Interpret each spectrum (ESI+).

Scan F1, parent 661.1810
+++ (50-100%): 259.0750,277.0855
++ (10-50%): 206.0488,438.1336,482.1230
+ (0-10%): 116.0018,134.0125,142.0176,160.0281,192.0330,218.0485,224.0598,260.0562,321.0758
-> Not annotated. RT 85 s.

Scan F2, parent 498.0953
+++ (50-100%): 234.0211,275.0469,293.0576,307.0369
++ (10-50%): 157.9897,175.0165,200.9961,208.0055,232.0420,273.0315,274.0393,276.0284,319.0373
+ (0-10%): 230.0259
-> No confident match or formula. RT 86 s.

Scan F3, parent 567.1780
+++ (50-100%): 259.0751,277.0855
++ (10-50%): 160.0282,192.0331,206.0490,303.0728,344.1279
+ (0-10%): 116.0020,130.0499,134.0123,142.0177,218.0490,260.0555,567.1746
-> Unknown. RT 87 s.

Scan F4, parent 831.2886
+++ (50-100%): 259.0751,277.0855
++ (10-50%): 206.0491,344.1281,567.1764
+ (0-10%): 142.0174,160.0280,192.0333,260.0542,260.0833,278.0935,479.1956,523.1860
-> Unknown. RT 88 s.

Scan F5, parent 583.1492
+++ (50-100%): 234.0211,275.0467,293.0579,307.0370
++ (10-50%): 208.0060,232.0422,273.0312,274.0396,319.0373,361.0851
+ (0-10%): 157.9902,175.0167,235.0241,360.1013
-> No annotation. RT 88 s.

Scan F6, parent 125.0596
+++ (50-100%): 69.0702 [C5H9+ loss of C2O2],79.0544 [C6H7+ loss of CH2O2],84.9598,97.0648 [C6H9O+ loss of CO]
++ (10-50%): 55.0183 [C3H3O+ loss of C4H6O],81.0336 [C5H5O+ loss of C2H4O],81.0700 [C6H9+ loss of CO2],84.0444,102.9703,108.0443,125.0599 [C7H9O2+ precursor]
+ (0-10%): 55.0547 [C4H7+ loss of C3H2O2],67.0546 [C5H7+ loss of C2H2O2],120.9810
-> Ion formula C7H9O2+; adduct and structure open. This ion alone may not settle the call. RT 90 s.

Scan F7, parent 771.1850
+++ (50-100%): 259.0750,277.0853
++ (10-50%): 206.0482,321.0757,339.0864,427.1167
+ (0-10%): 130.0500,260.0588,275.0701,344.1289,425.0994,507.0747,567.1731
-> Unassigned. RT 92 s.

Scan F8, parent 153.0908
+++ (50-100%): 93.0699 [C7H9+ loss of C2H4O2],107.0855 [C8H11+ loss of CH2O2]
++ (10-50%): 79.0544 [C6H7+ loss of C3H6O2],81.0700 [C6H9+ loss of C3H4O2],97.0650 [C6H9O+ loss of C3H4O],107.0491 [C7H7O+ loss of C2H6O],109.1012 [C8H13+ loss of CO2],111.0441 [C6H7O2+ loss of C3H6],126.0548,135.0803 [C9H11O+ loss of H2O],135.0916,135.1163,136.0390,153.0910 [C9H13O2+ precursor]
-> Ion formula C9H13O2+; adduct and structure open. RT 93 s.

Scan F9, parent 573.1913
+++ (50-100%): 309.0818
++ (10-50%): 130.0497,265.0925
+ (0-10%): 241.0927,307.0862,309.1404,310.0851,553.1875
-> No confident match or formula. RT 96 s.

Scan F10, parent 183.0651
+++ (50-100%): 107.0492 [C7H7O+ loss of C2H4O3],111.0441 [C6H7O2+ loss of C3H4O2]
++ (10-50%): 79.0544 [C6H7+],91.0543 [C7H7+ loss of C2H4O4],108.0524,113.9637,139.0755 [C8H11O2+ loss of CO2]
+ (0-10%): 61.0401,65.0389 [C5H5+],92.0576,109.1013,131.9743,165.0548 [C9H9O3+ loss of H2O],183.0647 [C9H11O4+ precursor]
-> Ion formula C9H11O4+; adduct and structure open. RT 97 s.

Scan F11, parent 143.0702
+++ (50-100%): 69.0702 [C5H9+ loss of C2H2O3]
++ (10-50%): 73.0650 [C4H9O+ loss of C3H2O2],79.0544 [C6H7+ loss of CH2O2 + H2O],84.9598,97.0648 [C6H9O+ loss of CH2O2],143.0703 [C7H11O3+ precursor]
+ (0-10%): 70.0735,81.0336 [C5H5O+ loss of C2H6O2],98.0601,102.9702,125.0598 [C7H9O2+ loss of H2O]
-> Ion formula C7H11O3+; adduct and structure open. RT 99 s.

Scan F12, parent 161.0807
+++ (50-100%): 69.0702 [C5H9+ loss of C2H4O4],91.0542,143.0703 [C7H11O3+ loss of H2O]
++ (10-50%): 56.9653,71.0494 [C4H7O+ loss of C3H6O3],73.0650 [C4H9O+ loss of C3H4O3],79.0543 [C6H7+ loss of CH6O4],84.9598,97.0648 [C6H9O+ loss of CH2O2 + H2O],105.0335,115.0753 [C6H11O2+ loss of CH2O2],116.0164,132.9694,150.9801
-> C7H13O4+; most likely C7H12O4 as [M+H]+. No structure assigned. RT 100 s.
Structure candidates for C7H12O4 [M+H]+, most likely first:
pimelic acid, O=C(O)CCCCCC(=O)O (22%)
something else (78%)

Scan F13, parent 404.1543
+++ (50-100%): 133.0648 [C9H9O+],175.0755 [C11H11O2+],193.0860 [C11H13O3+]
++ (10-50%): 130.0498,140.0683,141.1132,147.0800 [C10H11O+],161.0597 [C10H9O2+],211.0974 [C11H15O4+],227.1232
+ (0-10%): 61.0401,85.0284 [C4H5O2+],141.0182 [C6H5O4+],259.0750
-> Ion formula C17H26NO10+; adduct and structure open. RT 102 s.

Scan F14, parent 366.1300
+++ (50-100%): 173.0709 [C10H9N2O+]
++ (10-50%): 133.0522 [C8H7NO+•],146.0601 [C9H8NO+]
+ (0-10%): 141.0182 [C6H5O4+],155.1069 [C9H15O2+],174.0749
-> C16H20N3O7+; most likely C16H16N2O7 as [M+NH4]+. No structure assigned. RT 103 s.
Structure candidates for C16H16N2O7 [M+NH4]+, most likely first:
N#CCc1c[nH]c2cccc(OC3OC(C(=O)O)C(O)C(O)C3O)c12 (in silico) (7%)
N#CCc1c[nH]c2cc(OC3OC(C(=O)O)C(O)C(O)C3O)ccc12 (in silico) (6%)
something else (87%)

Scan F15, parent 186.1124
+++ (50-100%): 86.0965 [C5H12N+],140.1069 [C8H14NO+ loss of CH2O2],168.1019 [C9H14NO2+ loss of H2O]
++ (10-50%): 81.0700 [C6H9+],84.9598,85.0285 [C4H5O2+],109.0648 [C7H9O+ loss of C2H7NO2],112.1120 [C7H14N+ loss of C2H2O3],121.0647 [C8H9O+ loss of CH7NO2],126.0914 [C7H12NO+ loss of C2H4O2],186.1123 [C9H16NO3+ precursor]
+ (0-10%): 107.0856 [C8H11+ loss of CH5NO3],157.1336,163.0026
-> C9H16NO3+; most likely C9H15NO3 as [M+H]+. No structure assigned. RT 104 s.

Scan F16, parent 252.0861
+++ (50-100%): 177.0547 [C10H9O3+ loss of C2H5NO2]
++ (10-50%): 145.0285 [C9H5O2+],151.0755 [C9H11O2+]
+ (0-10%): 91.0542 [C7H7+],117.0335 [C8H5O+],123.0804 [C8H11O+],134.0445 [C4H8NO4+],178.0586,233.1273,252.0845 [C12H14NO5+ precursor]
-> Ion formula C12H14NO5+; adduct and structure open. RT 106 s.

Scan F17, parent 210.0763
+++ (50-100%): 87.0442 [C4H7O2+],98.0601 [C5H8NO+],124.0395 [C6H6NO2+ loss of C4H6O2],149.0598 [C9H9O2+ loss of CH3NO2],166.0865 [C9H12NO2+ loss of CO2],210.0763 [C10H12NO4+ precursor]
++ (10-50%): 122.0598 [C7H8NO+ loss of C3H4O3],125.0232 [C6H5O3+ loss of C4H7NO],127.0867,131.0489 [C9H7O+ loss of CH5NO3],136.0755 [C8H10NO+ loss of C2H2O3],150.0910,158.9882,164.0705 [C9H10NO2+ loss of CH2O2]
-> Best ion formula, uncertain: C10H12NO4+. RT 109 s.

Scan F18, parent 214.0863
+++ (50-100%): 168.0809 [C12H10N+ loss of CH2O2]
++ (10-50%): 154.0654 [C11H8N+ loss of C2H4O2],168.1014,169.0867,175.0966,214.0869 [C13H12NO2+ precursor]
+ (0-10%): 83.0856,107.0491 [C7H7O+],111.0804,133.1013,167.0714,170.0965 [C12H12N+ loss of CO2],172.0757 [C11H10NO+ loss of C2H2O],196.0755 [C13H10NO+ loss of H2O]
-> Ion formula C13H12NO2+; adduct and structure open. RT 110 s.

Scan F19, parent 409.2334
+++ (50-100%): 100.0757 [C5H10NO+],169.1336 [C9H17N2O+]
++ (10-50%): 173.0712 [C10H9N2O+],391.2230 [C21H31N2O5+ loss of H2O],409.2346 [C21H33N2O6+ precursor]
+ (0-10%): 61.0401,70.0655 [C4H8N+],120.0806 [C8H10N+],163.0754 [C10H11O2+],181.0856 [C10H13O3+],201.1235 [C9H17N2O3+],247.1287 [C10H19N2O5+],292.1537 [C16H22NO4+]
-> Formula C21H32N2O6 ([M+H]+), rings plus double bonds: 7. No structure assigned. RT 110 s.

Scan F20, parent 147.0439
+++ (50-100%): 91.0543 [C7H7+ loss of C2O2],119.0492 [C8H7O+ loss of CO],147.0441 [C9H7O2+ precursor]
++ (10-50%): 84.0445,86.0602,119.0855,130.0499
+ (0-10%): 55.0547,56.9653,83.0491,100.0756,101.0598,120.0523,124.0154
-> Ion formula C9H7O2+; adduct and structure open. RT 113 s.

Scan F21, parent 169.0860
+++ (50-100%): 111.0440 [C6H7O2+ loss of C3H6O],123.0804 [C8H11O+ loss of CH2O2],169.0858 [C9H13O3+ precursor]
++ (10-50%): 65.0389 [C5H5+],81.0700 [C6H9+ loss of C3H4O3],93.0335 [C6H5O+ loss of C3H8O2],95.0855 [C7H11+ loss of C2H2O3],105.0699 [C8H9+ loss of CH2O2 + H2O],109.0648 [C7H9O+ loss of C2H4O2],125.0597 [C7H9O2+ loss of C2H4O],151.0391,151.0754 [C9H11O2+ loss of H2O]
+ (0-10%): 110.0363,133.0647 [C9H9O+ loss of 2 H2O]
-> C9H13O3+; most likely C9H12O3 as [M+H]+. No structure assigned. RT 115 s.

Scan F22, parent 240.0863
+++ (50-100%): 165.0547 [C9H9O3+ loss of C2H5NO2]
++ (10-50%): 137.0234 [C7H5O3+],151.0391 [C8H7O3+ loss of C3H7NO2]
+ (0-10%): 166.0589
-> Ion formula C11H14NO5+; adduct and structure open. Class: Carboxylic acids and derivatives. RT 118 s.

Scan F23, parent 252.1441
+++ (50-100%): 105.0335 [C7H5O+],143.0703 [C7H11O3+],177.0546,217.1071 [C10H17O5+ loss of H2O + NH3]
++ (10-50%): 69.0702 [C5H9+],97.0647 [C6H9O+],125.0597 [C7H9O2+],145.0284,161.0810 [C7H13O4+ loss of C3H9NO2]
+ (0-10%): 84.0445,115.0753 [C6H11O2+],130.0497,199.0966 [C10H15O4+ loss of 2 H2O + NH3],218.1107
-> C10H22NO6+; most likely C10H18O6 as [M+NH4]+. No structure assigned. Class: Hydroxy acids and derivatives. RT 119 s.
Structure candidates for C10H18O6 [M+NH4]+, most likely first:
7-(2,3-dihydroxypropoxy)-7-oxoheptanoic acid, O=C(O)CCCCCC(=O)OCC(O)CO (in silico) (7%)
O=C(O)CCCCCC(=O)OC(CO)CO (in silico) (3%)
something else (90%)

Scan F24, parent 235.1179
+++ (50-100%): 143.0703 [C7H11O3+ loss of C3H8O3]
++ (10-50%): 69.0702 [C5H9+],97.0648 [C6H9O+],115.0753 [C6H11O2+],125.0597 [C7H9O2+],161.0811 [C7H13O4+ loss of C3H6O2],217.1068 [C10H17O5+ loss of H2O]
+ (0-10%): 79.0544 [C6H7+],81.0702 [C6H9+],93.0700 [C7H9+],107.0856 [C8H11+],121.0647 [C8H9O+],135.1167,199.0965 [C10H15O4+ loss of 2 H2O]
-> C10H19O6+; most likely C10H18O6 as [M+H]+. No structure assigned. Class: Hydroxy acids and derivatives. RT 120 s.
Structure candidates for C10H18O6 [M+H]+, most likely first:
7-(2,3-dihydroxypropoxy)-7-oxoheptanoic acid, O=C(O)CCCCCC(=O)OCC(O)CO (in silico) (12%)
O=C(O)CCCCCC(=O)OC(CO)CO (in silico) (5%)
CC(CC(C)C(=O)OC(CO)CO)C(=O)O (3%)
something else (80%)

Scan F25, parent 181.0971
+++ (50-100%): 105.0335 [C7H5O+ loss of C2H8N2O],135.0918 [C8H11N2+ loss of CH2O2],181.0972 [C9H13N2O2+ precursor]
++ (10-50%): 121.0648 [C8H9O+ loss of CH4N2O],135.0807,163.0868 [C9H11N2O+ loss of H2O]
+ (0-10%): 79.0544 [C6H7+],93.0699 [C7H9+ loss of C2H4N2O2],94.0651 [C6H8N+ loss of C3H5NO2],106.0368,107.0490 [C7H7O+ loss of C2H6N2O],117.0699,137.0598 [C8H9O2+ loss of CH4N2],163.0752
-> Ion formula C9H13N2O2+; adduct and structure open. RT 120 s.

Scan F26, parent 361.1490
+++ (50-100%): 109.0648 [C7H9O+]
++ (10-50%): 85.0285 [C4H5O2+],107.0855 [C8H11+],121.0648 [C8H9O+],121.1012 [C9H13+],149.0598 [C9H9O2+],149.0962 [C10H13O+],167.1067 [C10H15O2+],184.0370 [C8H8O5+•],185.1171 [C10H17O3+]
+ (0-10%): 93.0699 [C7H9+],123.0806 [C8H11O+],141.0184 [C6H5O4+],240.0326
-> C16H25O9+; most likely C16H24O9 as [M+H]+. No structure assigned. RT 120 s.

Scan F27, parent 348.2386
+++ (50-100%): 85.0285 [C4H5O2+],123.1168 [C9H15+],348.2382 [C17H34NO6+ precursor]
++ (10-50%): 60.0812 [C3H10N+],81.0700 [C6H9+],86.0964 [C5H12N+],93.0698 [C7H9+],109.1013 [C8H13+],151.1115 [C10H15O+],153.1278 [C10H17O+],155.0702 [C8H11O3+],169.1224 [C10H17O2+]
+ (0-10%): 107.0856 [C8H11+],144.1020 [C7H14NO2+]
-> Level 3: CAR 10:0;O2 | C17H33NO6 | [M+H]+. RT 121 s.

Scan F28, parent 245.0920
+++ (50-100%): 84.0809,157.0761 [C10H9N2+ loss of C3H4O3]
++ (10-50%): 81.0700 [C6H9+],86.0965,129.0657 [C5H9N2O2+],130.0499 [C5H8NO3+],130.0648 [C9H8N+],147.0762,158.0601 [C10H8NO+ loss of C3H5NO2],175.0866 [C10H11N2O+ loss of C3H2O2],182.1540,199.0865 [C12H11N2O+ loss of CH2O2],203.0813 [C11H11N2O2+ loss of C2H2O],245.0926 [C13H13N2O3+ precursor]
-> Ion formula C13H13N2O3+; adduct and structure open. RT 122 s.

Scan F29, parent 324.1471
+++ (50-100%): 175.0787 [C8H15O2S+]
++ (10-50%): 61.0111 [C2H5S+],69.0702 [C5H9+],97.0648 [C6H9O+],115.0754 [C6H11O2+],306.1366 [C13H24NO5S+ loss of H2O],324.1468 [C13H26NO6S+ precursor]
+ (0-10%): 73.0651 [C4H9O+],166.0865 [C9H12NO2+],176.0821,222.0212,270.1155 [C13H20NO3S+ loss of 3 H2O],288.1259 [C13H22NO4S+ loss of 2 H2O]
-> Best formula C13H25NO6S as [M+H]+; not identified further. RT 122 s.

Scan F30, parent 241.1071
+++ (50-100%): 165.0547 [C9H9O3+ loss of C3H8O2]
++ (10-50%): 137.0234 [C7H5O3+],151.0390 [C8H7O3+ loss of C4H10O2],159.0805 [C11H11O+ loss of CH6O4],163.0754 [C10H11O2+ loss of C2H6O3],166.0580,177.0910 [C11H13O2+ loss of CH2O2 + H2O],181.0858 [C10H13O3+ loss of C2H4O2]
+ (0-10%): 91.0542 [C7H7+],113.0596 [C6H9O2+],117.0698 [C9H9+],131.0855 [C10H11+],135.0804 [C9H11O+],223.0961 [C12H15O4+ loss of H2O]
-> Ion formula C12H17O5+; adduct and structure open. RT 123 s.

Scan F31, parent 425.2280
+++ (50-100%): 100.0757 [C5H10NO+],169.1336 [C9H17N2O+]
++ (10-50%): 341.1494 [C19H21N2O4+ loss of C2H12O3],407.2189 [C21H31N2O6+ loss of H2O],425.2292 [C21H33N2O7+ precursor]
+ (0-10%): 116.0706 [C5H10NO2+],120.0811 [C8H10N+],195.1380 [C12H19O2+],249.1453 [C10H21N2O5+],264.1221 [C14H18NO4+],389.1706
-> C21H33N2O7+ fits the precursor and fragments; [M+H]+ of C21H32N2O7. Structure not assigned. RT 123 s.

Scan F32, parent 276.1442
+++ (50-100%): 91.0543 [C7H7+],159.0797 [C11H11O+],177.0913 [C11H13O2+ loss of CH9NO4],181.0860 [C10H13O3+ loss of C2H9NO3],205.0857 [C12H13O3+ loss of H9NO3],223.0966 [C12H15O4+ loss of 2 H2O + NH3],241.1071 [C12H17O5+ loss of H2O + NH3]
++ (10-50%): 70.0654,116.0708,117.0695 [C9H9+],135.0808 [C9H11O+],160.0757 [C10H10NO+],163.0757 [C10H11O2+],187.0755 [C12H11O2+ loss of H11NO4]
-> Ion formula C12H22NO6+; adduct and structure open. RT 125 s.

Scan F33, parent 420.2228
+++ (50-100%): 83.0857 [C6H11+],107.0855 [C8H11+],127.0754 [C7H11O2+],153.0911 [C9H13O2+],191.1431 [C13H19O+],209.1537 [C13H21O2+]
++ (10-50%): 55.0547 [C4H7+],83.0492 [C5H7O+],95.0855 [C7H11+],111.0805 [C7H11O+],123.0805 [C8H11O+],133.1012 [C10H13+],141.0183 [C6H5O4+],191.1069 [C12H15O2+]
-> C19H34NO9+; most likely C19H30O9 as [M+NH4]+. No structure assigned. RT 126 s.

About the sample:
Sample origin: Homo sapiens
MS platform: Q Exactive
Material: urine
Method: C18 RP-UHPLC, positive mode, Q Exactive
Dataset: IIN - Seed Urine Data
